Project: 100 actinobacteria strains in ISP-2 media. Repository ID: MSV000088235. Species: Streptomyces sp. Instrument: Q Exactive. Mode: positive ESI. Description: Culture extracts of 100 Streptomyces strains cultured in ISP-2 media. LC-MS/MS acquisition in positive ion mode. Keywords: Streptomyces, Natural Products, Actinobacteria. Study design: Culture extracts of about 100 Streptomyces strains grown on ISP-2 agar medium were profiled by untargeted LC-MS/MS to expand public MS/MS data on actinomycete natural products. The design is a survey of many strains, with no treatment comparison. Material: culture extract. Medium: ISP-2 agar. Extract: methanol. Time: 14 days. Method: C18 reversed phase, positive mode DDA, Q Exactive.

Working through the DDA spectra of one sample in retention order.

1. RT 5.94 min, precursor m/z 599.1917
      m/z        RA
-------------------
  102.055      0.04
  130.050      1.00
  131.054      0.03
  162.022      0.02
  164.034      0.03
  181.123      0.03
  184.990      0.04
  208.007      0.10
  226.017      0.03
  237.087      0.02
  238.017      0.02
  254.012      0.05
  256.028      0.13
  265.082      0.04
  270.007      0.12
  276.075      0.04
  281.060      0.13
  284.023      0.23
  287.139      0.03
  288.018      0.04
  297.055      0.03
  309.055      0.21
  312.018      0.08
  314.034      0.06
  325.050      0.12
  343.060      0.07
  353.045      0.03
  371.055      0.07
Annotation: Unknown.

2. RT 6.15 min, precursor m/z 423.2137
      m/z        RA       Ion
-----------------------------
  101.060      0.03
  102.055      0.04
  113.060      0.03
  123.081      0.03
  136.040      1.00 C7H6NO2+
  137.043      0.05
  154.050      0.24 C7H8NO3+
  173.071      0.03
  191.082      0.19 C10H11N2O2+
  192.066      0.14 C10H10NO3+
  193.061      0.06 C9H9N2O3+
  209.092      0.73 C10H13N2O3+
  210.096      0.05
  237.087      0.86 C11H13N2O4+
  238.091      0.06
  288.181      0.03
  405.203      0.03
Annotation: Likely formula C21H30N2O7 ([M+H]+, ion C21H31N2O7+). Likely class: Carboxylic acids and derivatives.

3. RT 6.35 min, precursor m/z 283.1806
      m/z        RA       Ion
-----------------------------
  123.081      0.01
  123.117      0.52  C9H15+
  124.120      0.02
  161.071      0.24 C9H9N2O+
  162.074      0.01
  283.181      1.00 C18H23N2O+ precursor
Annotation: Likely formula C18H22N2O ([M+H]+, ion C18H23N2O+).
